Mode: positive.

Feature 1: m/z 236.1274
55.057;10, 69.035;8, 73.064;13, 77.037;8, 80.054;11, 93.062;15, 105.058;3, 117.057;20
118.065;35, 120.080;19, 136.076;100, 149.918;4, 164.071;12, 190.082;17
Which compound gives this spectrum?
The ion is C13H18NO3+. Confidence 0.96. tR 16.0 min.
Assigned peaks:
m/z 73.064 C4H9O+
m/z 117.057 C8H7N+•
m/z 118.065 C8H8N+
m/z 120.080 C8H10N+
m/z 136.076 C8H10NO+
m/z 164.071 C9H10NO2+

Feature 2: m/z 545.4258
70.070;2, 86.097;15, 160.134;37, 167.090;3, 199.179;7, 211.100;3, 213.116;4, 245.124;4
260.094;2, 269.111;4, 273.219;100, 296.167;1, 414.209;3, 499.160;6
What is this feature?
The ion is C28H57N4O6+. Class: Carboxylic acids and derivatives. Confidence 0.97. tR 15.2 min.
Assigned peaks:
m/z 86.097 C5H12N+
m/z 160.134 C8H18NO2+
m/z 245.124 C9H17N4O4+
m/z 273.219 C14H29N2O3+

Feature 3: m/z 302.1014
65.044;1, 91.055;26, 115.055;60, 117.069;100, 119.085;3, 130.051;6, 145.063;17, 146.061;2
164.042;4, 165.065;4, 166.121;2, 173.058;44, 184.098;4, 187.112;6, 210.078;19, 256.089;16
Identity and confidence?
The ion is C16H16NO5+. Confidence 0.94. tR 15.1 min.
Assigned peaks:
m/z 91.055 C7H7+
m/z 115.055 C9H7+
m/z 117.069 C9H9+
m/z 130.051 C5H8NO3+
m/z 187.112 C13H15O+
m/z 210.078 C10H12NO4+

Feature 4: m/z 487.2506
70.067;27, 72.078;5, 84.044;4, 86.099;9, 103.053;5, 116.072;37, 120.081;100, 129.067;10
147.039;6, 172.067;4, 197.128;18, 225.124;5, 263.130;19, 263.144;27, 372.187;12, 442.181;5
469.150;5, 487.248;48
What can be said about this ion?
Likely formula C25H34N4O6 ([M+H]+, ion C25H35N4O6+). Class: Polypeptides. Confidence 0.94. tR 15.5 min.
Chance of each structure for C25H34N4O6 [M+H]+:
CCC(C)C(NC(=O)C1CCC(=O)N1)C(=O)NC(Cc1ccccc1)C(=O)N1CCCC1C(=O)O (in silico) 14%
CC(C)CC(NC(=O)C1CCC(=O)N1)C(=O)NC(Cc1ccccc1)C(=O)N1CCCC1C(=O)O (in silico) 3%
other 83%
Assigned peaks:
m/z 103.053 C8H7+
m/z 116.072 C5H10NO2+
m/z 120.081 C8H10N+
m/z 129.067 C5H9N2O2+
m/z 197.128 C10H17N2O2+
m/z 225.124 C11H17N2O3+
m/z 263.144 C19H19O+

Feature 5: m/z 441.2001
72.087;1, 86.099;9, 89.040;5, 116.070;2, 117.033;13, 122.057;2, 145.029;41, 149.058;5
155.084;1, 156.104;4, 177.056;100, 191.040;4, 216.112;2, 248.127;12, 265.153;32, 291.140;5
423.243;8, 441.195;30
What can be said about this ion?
C24H28N2O6, [M+H]+: Diferuloyl putrescine or an isomer (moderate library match). COc1cc(C=CC(=O)NCCCCNC(=O)C=Cc2ccc(O)c(OC)c2)ccc1O. (Benzenoids / Phenols). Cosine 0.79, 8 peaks. tR 15.6 min.
Assigned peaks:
m/z 117.033 C8H5O+
m/z 145.029 C9H5O2+
m/z 177.056 C10H9O3+
m/z 248.127 C14H18NO3+
m/z 265.153 C14H21N2O3+

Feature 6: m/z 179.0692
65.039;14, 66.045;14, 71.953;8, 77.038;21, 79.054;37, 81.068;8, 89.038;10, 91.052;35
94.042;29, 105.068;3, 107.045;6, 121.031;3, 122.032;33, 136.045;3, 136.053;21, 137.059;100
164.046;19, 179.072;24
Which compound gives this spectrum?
Likely formula C10H10O3 ([M+H]+, ion C10H11O3+). Confidence 0.97. tR 15.1 min.
Assigned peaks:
m/z 65.039 C5H5+
m/z 77.038 C6H5+
m/z 79.054 C6H7+
m/z 89.038 C7H5+
m/z 94.042 C6H6O+•
m/z 136.053 C8H8O2+•
m/z 137.059 C8H9O2+
m/z 164.046 C9H8O3+•
m/z 179.072 C10H11O3+ precursor

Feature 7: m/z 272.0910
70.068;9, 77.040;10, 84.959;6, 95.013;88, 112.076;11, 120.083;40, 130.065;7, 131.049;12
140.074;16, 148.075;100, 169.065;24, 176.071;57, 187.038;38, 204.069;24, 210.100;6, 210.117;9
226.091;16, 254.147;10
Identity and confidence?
The ion is C15H14NO4+. Confidence 0.90. tR 15.6 min.
Assigned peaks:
m/z 95.013 C5H3O2+
m/z 130.065 C9H8N+
m/z 131.049 C9H7O+
m/z 148.075 C9H10NO+
m/z 169.065 C12H9O+
m/z 176.071 C10H10NO2+
m/z 187.038 C11H7O3+

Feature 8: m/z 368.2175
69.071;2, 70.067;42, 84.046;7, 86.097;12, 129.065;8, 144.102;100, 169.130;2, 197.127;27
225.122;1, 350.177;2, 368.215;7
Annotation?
Likely formula C18H29N3O5 ([M+H]+, ion C18H30N3O5+). Class: Carboxylic acids and derivatives. Confidence 0.91. tR 15.8 min.
Chance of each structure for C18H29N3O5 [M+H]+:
CCOC(=O)C1CCCN1C(=O)C(NC(=O)C1CCC(=O)N1)C(C)CC (in silico) 10%
other 90%
Assigned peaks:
m/z 84.046 C4H6NO+
m/z 86.097 C5H12N+
m/z 129.065 C5H9N2O2+
m/z 144.102 C7H14NO2+
m/z 197.127 C10H17N2O2+
m/z 368.215 C18H30N3O5+ precursor

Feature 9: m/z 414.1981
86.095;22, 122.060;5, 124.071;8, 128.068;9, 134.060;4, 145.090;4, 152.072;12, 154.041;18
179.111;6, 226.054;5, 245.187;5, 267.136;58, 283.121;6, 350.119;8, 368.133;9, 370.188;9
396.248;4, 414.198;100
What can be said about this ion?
Likely formula C20H29N3O5 ([M+Na]+, ion C20H29N3NaO5+). Class: Polypeptides. Another ion of the same compound would help confirm this. Confidence 0.93. tR 15.3 min.
Assigned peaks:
m/z 122.060 C7H8NO+
m/z 128.068 C4H11NNaO2+
m/z 134.060 C8H8NO+
m/z 370.188 C19H27N2NaO4+•
m/z 414.198 C20H29N3NaO5+ precursor

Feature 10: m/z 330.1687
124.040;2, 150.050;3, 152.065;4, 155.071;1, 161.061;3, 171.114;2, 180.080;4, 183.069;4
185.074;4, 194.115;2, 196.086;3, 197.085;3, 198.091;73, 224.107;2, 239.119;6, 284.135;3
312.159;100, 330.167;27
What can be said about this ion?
Likely formula C19H23NO4 ([M+H]+, ion C19H24NO4+). Confidence 0.92. tR 15.9 min.
Assigned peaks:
m/z 198.091 C13H12NO+
m/z 312.159 C19H22NO3+
m/z 330.167 C19H24NO4+ precursor

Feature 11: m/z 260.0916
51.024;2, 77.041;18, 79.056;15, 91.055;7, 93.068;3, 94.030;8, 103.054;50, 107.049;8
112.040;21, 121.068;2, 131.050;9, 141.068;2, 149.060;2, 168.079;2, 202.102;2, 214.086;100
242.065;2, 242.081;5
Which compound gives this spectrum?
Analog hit: 3-phenyl-2-pyrrolylpropanoic acid | O=C(O)C(Cc1ccccc1)n1cccc1 | [M+H]+ | delta +43.9898 | +CO2. So [M+H]+ of C14H13NO4. The formula is firmer than the structure. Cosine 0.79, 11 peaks. tR 14.7 min.
Assigned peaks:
m/z 91.055 C7H7+
m/z 103.054 C8H7+
m/z 107.049 C7H7O+
m/z 112.040 C5H6NO2+
m/z 131.050 C9H7O+
m/z 149.060 C9H9O2+
m/z 214.086 C13H12NO2+

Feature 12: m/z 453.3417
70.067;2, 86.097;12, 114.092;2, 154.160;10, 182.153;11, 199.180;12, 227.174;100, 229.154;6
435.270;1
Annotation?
The ion is C24H45N4O4+. Class: Carboxylic acids and derivatives. Confidence 0.99. tR 14.8 min.
Assigned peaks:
m/z 86.097 C5H12N+
m/z 154.160 C10H20N+
m/z 182.153 C11H20NO+
m/z 199.180 C11H23N2O+
m/z 227.174 C12H23N2O2+
m/z 229.154 C11H21N2O3+

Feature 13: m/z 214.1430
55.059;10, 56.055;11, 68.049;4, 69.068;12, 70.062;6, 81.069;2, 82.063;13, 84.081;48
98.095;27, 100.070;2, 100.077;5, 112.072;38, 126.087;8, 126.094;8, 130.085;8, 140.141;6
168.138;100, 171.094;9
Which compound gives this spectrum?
Likely formula C11H19NO3 ([M+H]+, ion C11H20NO3+). Class: Carboxylic acids and derivatives. Confidence 0.95. tR 15.6 min.
Chance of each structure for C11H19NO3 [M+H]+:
4-methyl-2-(2-oxopiperidin-1-yl)pentanoic acid, CC(C)CC(C(=O)O)N1CCCCC1=O 17%
2-(2-oxopiperidin-1-yl)hexanoic acid, CCCCC(C(=O)O)N1CCCCC1=O 3%
other 80%
Assigned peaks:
m/z 84.081 C5H10N+
m/z 98.095 C6H12N+
m/z 100.077 C5H10NO+
m/z 168.138 C10H18NO+

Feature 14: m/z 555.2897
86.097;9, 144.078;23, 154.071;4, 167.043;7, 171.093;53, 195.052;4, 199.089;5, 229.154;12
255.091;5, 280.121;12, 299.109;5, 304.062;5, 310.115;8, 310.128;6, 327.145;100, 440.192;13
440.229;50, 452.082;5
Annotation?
Likely formula C28H38N6O6 ([M+H]+, ion C28H39N6O6+). Confidence 0.95. tR 15.3 min.
Assigned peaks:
m/z 86.097 C5H12N+
m/z 144.078 C5H10N3O2+
m/z 195.052 C7H7N4O3+
m/z 229.154 C11H21N2O3+
m/z 255.091 C18H11N2+
m/z 299.109 C10H15N6O5+
m/z 310.115 C12H16N5O5+
m/z 310.128 C15H20NO6+
m/z 327.145 C17H19N4O3+
m/z 440.192 C22H26N5O5+
m/z 440.229 C23H30N5O4+

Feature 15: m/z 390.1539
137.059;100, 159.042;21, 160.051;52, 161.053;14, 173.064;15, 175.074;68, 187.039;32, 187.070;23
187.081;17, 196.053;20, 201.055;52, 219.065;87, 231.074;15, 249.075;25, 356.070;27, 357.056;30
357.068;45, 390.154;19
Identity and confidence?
The ion is C20H24NO7+. Confidence 0.98. tR 15.6 min.
Assigned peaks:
m/z 137.059 C8H9O2+
m/z 175.074 C11H11O2+
m/z 187.039 C11H7O3+
m/z 196.053 C13H8O2+•
m/z 201.055 C12H9O3+
m/z 219.065 C12H11O4+
m/z 231.074 C9H13NO6+•
m/z 249.075 C13H13O5+
m/z 390.154 C20H24NO7+ precursor

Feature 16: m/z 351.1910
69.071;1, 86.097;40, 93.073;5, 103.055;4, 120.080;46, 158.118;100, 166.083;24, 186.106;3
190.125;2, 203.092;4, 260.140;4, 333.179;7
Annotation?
Likely formula C18H26N2O5 ([M+H]+, ion C18H27N2O5+). Confidence 0.99. tR 16.2 min.
Chance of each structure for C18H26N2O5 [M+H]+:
CCC(C)C(NC(=O)C(C)O)C(=O)NC(Cc1ccccc1)C(=O)O (in silico) 15%
CC(C)CC(NC(=O)C(C)O)C(=O)NC(Cc1ccccc1)C(=O)O (in silico) 3%
other 82%
Assigned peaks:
m/z 86.097 C5H12N+
m/z 120.080 C8H10N+
m/z 158.118 C8H16NO2+
m/z 333.179 C18H25N2O4+

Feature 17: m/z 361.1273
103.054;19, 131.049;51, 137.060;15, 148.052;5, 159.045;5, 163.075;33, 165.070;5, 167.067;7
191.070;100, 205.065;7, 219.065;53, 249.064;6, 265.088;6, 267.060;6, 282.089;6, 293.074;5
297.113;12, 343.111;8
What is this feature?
Likely formula C19H20O7 ([M+H]+, ion C19H21O7+). Confidence 0.91. tR 15.3 min.
Assigned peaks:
m/z 103.054 C8H7+
m/z 131.049 C9H7O+
m/z 137.060 C8H9O2+
m/z 159.045 C10H7O2+
m/z 163.075 C10H11O2+
m/z 165.070 C13H9+
m/z 191.070 C11H11O3+
m/z 219.065 C12H11O4+
m/z 297.113 C18H17O4+

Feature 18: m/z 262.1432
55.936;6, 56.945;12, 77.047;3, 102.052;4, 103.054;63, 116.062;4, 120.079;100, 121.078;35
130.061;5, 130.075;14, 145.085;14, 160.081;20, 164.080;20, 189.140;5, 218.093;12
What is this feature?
The ion is C15H20NO3+. Confidence 0.96. tR 15.6 min.
Assigned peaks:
m/z 103.054 C8H7+
m/z 145.085 C7H13O3+
m/z 218.093 C13H14O3+•

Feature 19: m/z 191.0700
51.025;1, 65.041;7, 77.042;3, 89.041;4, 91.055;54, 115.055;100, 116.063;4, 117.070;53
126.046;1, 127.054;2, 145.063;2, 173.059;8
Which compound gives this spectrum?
Likely formula C11H10O3 ([M+H]+, ion C11H11O3+). Confidence 0.91. tR 14.9 min.
Assigned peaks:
m/z 91.055 C7H7+
m/z 115.055 C9H7+
m/z 117.070 C9H9+
m/z 173.059 C11H9O2+

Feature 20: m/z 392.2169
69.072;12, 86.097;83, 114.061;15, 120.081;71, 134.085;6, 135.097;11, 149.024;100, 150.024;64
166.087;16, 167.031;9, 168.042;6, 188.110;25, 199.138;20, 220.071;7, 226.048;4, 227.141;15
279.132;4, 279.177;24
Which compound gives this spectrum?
Likely formula C20H29N3O5 ([M+H]+, ion C20H30N3O5+). Class: Polypeptides. Confidence 0.95. tR 15.3 min.
Chance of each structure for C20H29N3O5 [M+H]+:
CC(=O)NC(C)C(=O)NC(CC(C)C)C(=O)NC(Cc1ccccc1)C(=O)O (in silico) 16%
other 84%
Assigned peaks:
m/z 86.097 C5H12N+
m/z 120.081 C8H10N+
m/z 149.024 C8H5O3+
m/z 166.087 C9H12NO2+
m/z 220.071 C10H10N3O3+
m/z 227.141 C11H19N2O3+

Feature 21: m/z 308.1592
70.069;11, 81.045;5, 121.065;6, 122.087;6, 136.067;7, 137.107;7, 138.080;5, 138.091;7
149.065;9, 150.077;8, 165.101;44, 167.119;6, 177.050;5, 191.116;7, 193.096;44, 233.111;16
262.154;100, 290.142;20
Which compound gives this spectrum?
Likely formula C15H21N3O4 ([M+H]+, ion C15H22N3O4+). Class: Carboxylic acids and derivatives. Confidence 0.91. tR 15.4 min.
Assigned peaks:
m/z 81.045 C4H5N2+
m/z 121.065 C8H9O+
m/z 137.107 C8H13N2+
m/z 138.091 C8H12NO+
m/z 150.077 C5H12NO4+
m/z 165.101 C9H13N2O+
m/z 167.119 C9H15N2O+
m/z 193.096 C10H13N2O2+
m/z 262.154 C14H20N3O2+

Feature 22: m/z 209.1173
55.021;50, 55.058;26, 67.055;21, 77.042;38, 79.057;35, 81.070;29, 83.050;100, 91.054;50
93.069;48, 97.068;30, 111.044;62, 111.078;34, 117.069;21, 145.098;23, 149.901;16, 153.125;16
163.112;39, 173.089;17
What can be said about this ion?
The ion is C12H17O3+. Confidence 1.00. tR 14.8 min.
Assigned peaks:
m/z 67.055 C5H7+
m/z 81.070 C6H9+
m/z 83.050 C5H7O+
m/z 91.054 C7H7+
m/z 93.069 C7H9+
m/z 111.044 C6H7O2+
m/z 117.069 C9H9+
m/z 163.112 C11H15O+

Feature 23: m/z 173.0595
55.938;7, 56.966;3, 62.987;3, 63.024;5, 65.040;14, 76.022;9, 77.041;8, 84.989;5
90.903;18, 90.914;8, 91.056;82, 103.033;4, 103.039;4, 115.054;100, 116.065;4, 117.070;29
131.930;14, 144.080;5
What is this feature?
The ion is C11H9O2+. Another ion of the same compound would help confirm this. Confidence 0.95. tR 14.9 min.
Assigned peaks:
m/z 115.054 C9H7+
m/z 117.070 C9H9+

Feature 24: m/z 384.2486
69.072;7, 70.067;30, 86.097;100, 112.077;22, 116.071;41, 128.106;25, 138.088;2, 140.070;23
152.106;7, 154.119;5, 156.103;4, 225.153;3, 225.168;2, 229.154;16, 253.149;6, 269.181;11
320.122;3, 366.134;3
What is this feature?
Likely formula C19H33N3O5 ([M+H]+, ion C19H34N3O5+). Class: Carboxylic acids and derivatives. Confidence 0.96. tR 15.0 min.
Chance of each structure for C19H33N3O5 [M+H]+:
CCC(C)C(NC(C)=O)C(=O)NC(C(=O)N1CCCC1C(=O)O)C(C)CC (in silico) 6%
CCC(C)C(NC(C)=O)C(=O)NC(CC(C)C)C(=O)N1CCCC1C(=O)O (in silico) 5%
other 89%
Assigned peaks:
m/z 86.097 C5H12N+
m/z 116.071 C5H10NO2+
m/z 128.106 C7H14NO+
m/z 140.070 C7H10NO2+
m/z 152.106 C9H14NO+
m/z 229.154 C11H21N2O3+

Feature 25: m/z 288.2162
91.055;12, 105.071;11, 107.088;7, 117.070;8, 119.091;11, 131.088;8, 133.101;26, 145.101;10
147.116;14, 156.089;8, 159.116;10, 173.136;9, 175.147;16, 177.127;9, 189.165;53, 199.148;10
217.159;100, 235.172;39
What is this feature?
Likely formula C15H26O4 ([M+NH4]+, ion C15H30NO4+). Class: Prenol lipids. Confidence 0.96. tR 14.8 min.
Assigned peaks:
m/z 91.055 C7H7+
m/z 117.070 C9H9+
m/z 133.101 C10H13+
m/z 145.101 C11H13+
m/z 159.116 C12H15+
m/z 175.147 C13H19+
m/z 177.127 C12H17O+
m/z 189.165 C14H21+
m/z 199.148 C15H19+
m/z 217.159 C15H21O+

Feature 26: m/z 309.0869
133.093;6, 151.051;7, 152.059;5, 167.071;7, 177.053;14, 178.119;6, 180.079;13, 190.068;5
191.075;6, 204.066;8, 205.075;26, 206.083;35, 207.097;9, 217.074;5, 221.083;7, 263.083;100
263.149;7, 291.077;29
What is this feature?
Likely formula C17H12N2O4 ([M+H]+, ion C17H13N2O4+). Confidence 0.92. tR 15.8 min.
Chance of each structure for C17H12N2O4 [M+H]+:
Flazin, O=C(O)c1cc2c([nH]c3ccccc32)c(-c2ccc(CO)o2)n1 52%
O=C1c2ncccc2-c2[nH]c(=O)c3cc(CO)c(CO)cc3c21 3%
other 45%
Assigned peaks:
m/z 151.051 C7H7N2O2+
m/z 204.066 C11H10NO3+
m/z 205.075 C14H9N2+
m/z 206.083 C14H10N2+•
m/z 263.083 C16H11N2O2+
m/z 291.077 C17H11N2O3+

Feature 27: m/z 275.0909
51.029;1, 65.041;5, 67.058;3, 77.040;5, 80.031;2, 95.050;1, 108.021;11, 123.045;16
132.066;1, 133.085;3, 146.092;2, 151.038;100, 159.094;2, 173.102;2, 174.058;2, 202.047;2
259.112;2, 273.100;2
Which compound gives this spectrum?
Neutral formula C15H14O5 ([M+H]+); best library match 2,2`-Dihydroxy-4,4`-dimethoxybenzophenone, SMILES C(=O)(c1ccc(OC)cc1O)c1ccc(OC)cc1O. Compound class: Benzenoids / Benzene and substituted derivatives. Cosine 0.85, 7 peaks. tR 14.8 min.
Assigned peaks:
m/z 95.050 C6H7O+
m/z 108.021 C6H4O2+•
m/z 123.045 C7H7O2+
m/z 151.038 C8H7O3+

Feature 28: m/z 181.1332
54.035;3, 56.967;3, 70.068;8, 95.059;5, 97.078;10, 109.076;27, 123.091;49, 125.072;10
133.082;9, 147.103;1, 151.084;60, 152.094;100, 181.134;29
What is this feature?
Likely formula C10H16N2O ([M+H]+, ion C10H17N2O+). Class: Diazines. Confidence 0.97. tR 15.4 min.
Chance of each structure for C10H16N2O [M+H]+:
5-sec-Butyl-3-methoxy-2-methylpyrazine, CCC(C)c1cnc(C)c(OC)n1 10%
CCc1ncc(C(C)CC)[nH]c1=O (in silico) 3%
other 87%
Assigned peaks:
m/z 109.076 C6H9N2+
m/z 123.091 C7H11N2+
m/z 125.072 C6H9N2O+
m/z 152.094 C8H12N2O+•
m/z 181.134 C10H17N2O+ precursor

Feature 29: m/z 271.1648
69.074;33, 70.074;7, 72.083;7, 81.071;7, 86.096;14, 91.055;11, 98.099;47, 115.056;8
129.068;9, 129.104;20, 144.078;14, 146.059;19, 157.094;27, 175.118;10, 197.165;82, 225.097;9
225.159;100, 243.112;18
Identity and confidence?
Likely formula C13H22N2O4 ([M+H]+, ion C13H23N2O4+). Class: Carboxylic acids and derivatives. Confidence 0.92. tR 14.8 min.
Assigned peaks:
m/z 81.071 C6H9+
m/z 86.096 C5H12N+
m/z 91.055 C7H7+
m/z 146.059 C9H8NO+
m/z 197.165 C11H21N2O+
m/z 225.159 C12H21N2O2+

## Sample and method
Source given for the study: vinegar
Acquired on: Agilent 5977B,  TripleTOF5600
Sample metadata: material: commercial vinegar
Study: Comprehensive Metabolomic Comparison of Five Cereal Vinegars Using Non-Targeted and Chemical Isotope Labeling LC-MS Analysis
Keywords: GC-MS, LC-MS
